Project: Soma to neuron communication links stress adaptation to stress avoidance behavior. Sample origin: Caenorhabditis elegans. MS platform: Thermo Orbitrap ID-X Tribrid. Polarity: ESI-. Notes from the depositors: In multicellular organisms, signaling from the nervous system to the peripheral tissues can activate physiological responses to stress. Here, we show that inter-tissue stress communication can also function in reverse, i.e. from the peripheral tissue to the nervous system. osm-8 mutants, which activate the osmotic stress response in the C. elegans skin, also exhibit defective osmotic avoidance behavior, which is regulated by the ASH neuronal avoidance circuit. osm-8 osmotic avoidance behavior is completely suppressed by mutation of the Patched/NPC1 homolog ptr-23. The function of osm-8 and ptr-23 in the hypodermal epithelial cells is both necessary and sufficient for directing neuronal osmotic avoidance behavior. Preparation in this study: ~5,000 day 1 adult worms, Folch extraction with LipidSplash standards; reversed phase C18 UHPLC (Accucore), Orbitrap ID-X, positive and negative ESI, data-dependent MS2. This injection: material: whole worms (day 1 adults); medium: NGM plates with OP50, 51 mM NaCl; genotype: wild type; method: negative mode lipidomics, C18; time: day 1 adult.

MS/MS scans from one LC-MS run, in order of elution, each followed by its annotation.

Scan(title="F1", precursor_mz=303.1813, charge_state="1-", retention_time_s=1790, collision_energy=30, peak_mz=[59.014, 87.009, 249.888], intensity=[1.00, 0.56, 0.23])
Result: Composition C15H27O6-; not identified further.

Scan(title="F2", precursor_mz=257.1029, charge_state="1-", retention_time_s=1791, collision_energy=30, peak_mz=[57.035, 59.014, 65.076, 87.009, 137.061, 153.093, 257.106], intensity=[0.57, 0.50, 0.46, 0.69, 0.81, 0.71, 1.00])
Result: Composition C12H17O6-; not identified further.

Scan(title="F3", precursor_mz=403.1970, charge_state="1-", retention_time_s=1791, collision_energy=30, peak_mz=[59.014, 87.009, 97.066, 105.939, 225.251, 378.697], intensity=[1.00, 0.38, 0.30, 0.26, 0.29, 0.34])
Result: Composition C19H31O9-; not identified further.

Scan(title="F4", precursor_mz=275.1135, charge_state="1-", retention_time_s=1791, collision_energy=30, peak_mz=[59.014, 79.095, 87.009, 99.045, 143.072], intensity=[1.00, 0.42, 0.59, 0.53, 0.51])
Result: Composition C12H19O7-; not identified further.

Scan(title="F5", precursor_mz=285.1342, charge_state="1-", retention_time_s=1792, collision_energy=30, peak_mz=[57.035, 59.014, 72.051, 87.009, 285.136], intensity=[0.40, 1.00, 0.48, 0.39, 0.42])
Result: Composition C14H21O6-; not identified further.

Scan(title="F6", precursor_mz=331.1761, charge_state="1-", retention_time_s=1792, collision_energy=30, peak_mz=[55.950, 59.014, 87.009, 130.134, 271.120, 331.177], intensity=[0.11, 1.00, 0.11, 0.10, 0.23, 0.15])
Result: Composition C16H27O7-; not identified further.

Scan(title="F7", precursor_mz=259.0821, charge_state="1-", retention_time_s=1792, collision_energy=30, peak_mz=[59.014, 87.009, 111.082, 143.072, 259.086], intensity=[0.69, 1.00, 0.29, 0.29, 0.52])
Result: Composition C11H15O7-; not identified further.

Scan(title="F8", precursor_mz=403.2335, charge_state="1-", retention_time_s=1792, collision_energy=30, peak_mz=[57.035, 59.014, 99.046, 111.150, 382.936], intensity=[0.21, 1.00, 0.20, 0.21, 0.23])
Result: Composition C20H35O8-; not identified further.

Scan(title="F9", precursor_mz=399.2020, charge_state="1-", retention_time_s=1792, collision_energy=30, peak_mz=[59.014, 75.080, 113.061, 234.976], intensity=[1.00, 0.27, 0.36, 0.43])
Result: Composition C20H31O8-; not identified further.

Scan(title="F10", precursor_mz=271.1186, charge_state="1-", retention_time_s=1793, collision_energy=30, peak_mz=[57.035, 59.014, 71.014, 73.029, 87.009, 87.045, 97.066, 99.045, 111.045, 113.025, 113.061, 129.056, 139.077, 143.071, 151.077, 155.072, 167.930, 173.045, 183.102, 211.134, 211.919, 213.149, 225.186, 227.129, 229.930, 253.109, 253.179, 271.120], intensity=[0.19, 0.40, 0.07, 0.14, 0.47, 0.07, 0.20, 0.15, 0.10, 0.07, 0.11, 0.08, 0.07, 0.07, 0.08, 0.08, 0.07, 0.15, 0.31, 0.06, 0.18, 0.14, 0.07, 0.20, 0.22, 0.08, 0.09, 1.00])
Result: Composition C13H19O6-; not identified further.

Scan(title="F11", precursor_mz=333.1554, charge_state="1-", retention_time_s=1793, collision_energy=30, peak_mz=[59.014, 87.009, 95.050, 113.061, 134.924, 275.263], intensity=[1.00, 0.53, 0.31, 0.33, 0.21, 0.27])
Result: Composition C15H25O8-; not identified further.

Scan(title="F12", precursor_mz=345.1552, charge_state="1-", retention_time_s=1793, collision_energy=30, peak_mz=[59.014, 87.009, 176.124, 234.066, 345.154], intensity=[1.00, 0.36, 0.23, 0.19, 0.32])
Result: Composition C16H25O8-; not identified further.

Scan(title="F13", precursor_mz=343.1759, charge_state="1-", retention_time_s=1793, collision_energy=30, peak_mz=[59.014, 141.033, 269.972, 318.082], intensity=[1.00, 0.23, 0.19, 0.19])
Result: Composition C17H27O7-; not identified further.

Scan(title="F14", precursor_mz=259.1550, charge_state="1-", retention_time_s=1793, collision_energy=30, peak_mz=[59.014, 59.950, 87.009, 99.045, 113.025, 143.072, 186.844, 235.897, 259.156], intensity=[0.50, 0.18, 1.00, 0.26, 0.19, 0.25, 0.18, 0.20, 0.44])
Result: Composition C13H23O5-; not identified further.

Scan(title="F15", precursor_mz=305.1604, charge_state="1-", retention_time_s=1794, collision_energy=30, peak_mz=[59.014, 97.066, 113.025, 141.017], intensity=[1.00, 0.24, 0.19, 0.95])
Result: Composition C14H25O7-; not identified further. Another ion of the same compound would help confirm this.

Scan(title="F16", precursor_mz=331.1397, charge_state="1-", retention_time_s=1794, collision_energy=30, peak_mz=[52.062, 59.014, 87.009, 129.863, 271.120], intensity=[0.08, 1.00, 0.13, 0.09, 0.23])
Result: Composition C15H23O8-; not identified further.

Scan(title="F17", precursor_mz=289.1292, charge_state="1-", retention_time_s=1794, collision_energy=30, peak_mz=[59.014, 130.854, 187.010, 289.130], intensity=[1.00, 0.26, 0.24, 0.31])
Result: Composition C13H21O7-; not identified further.

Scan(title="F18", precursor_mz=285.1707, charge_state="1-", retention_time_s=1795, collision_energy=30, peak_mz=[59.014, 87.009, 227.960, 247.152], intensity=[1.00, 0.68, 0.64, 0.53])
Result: Composition C15H25O5-; not identified further.

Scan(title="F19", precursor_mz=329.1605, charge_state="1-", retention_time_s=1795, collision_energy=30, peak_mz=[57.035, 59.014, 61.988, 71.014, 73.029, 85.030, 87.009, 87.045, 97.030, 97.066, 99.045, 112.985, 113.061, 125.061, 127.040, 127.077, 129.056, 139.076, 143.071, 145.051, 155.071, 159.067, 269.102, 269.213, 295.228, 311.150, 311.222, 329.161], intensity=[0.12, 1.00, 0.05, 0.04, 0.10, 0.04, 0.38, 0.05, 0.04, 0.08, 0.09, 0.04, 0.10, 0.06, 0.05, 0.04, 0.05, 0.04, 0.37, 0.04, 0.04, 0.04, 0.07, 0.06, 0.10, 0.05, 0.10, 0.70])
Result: Composition C16H25O7-; not identified further.

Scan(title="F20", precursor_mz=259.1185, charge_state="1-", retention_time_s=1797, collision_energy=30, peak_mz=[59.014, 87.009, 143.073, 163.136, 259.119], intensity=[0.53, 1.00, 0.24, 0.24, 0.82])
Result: Composition C12H19O6-; not identified further.
Structure candidates for C12H20O6 [M-H]-, most likely first: 8-[(2S,4S)-2,4-dihydroxy-3-oxooxolan-2-yl]octanoic acid, O=C(O)CCCCCCCC1(O)OCC(O)C1=O 0.18; not listed 0.82

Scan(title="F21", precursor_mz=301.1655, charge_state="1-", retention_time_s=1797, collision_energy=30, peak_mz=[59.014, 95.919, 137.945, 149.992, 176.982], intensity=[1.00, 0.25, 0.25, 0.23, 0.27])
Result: Composition C15H25O6-; not identified further.

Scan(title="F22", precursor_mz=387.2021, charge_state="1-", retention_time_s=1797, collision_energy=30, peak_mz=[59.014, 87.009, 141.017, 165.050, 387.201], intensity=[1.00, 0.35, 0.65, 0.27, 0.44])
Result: Composition C19H31O8-; not identified further.
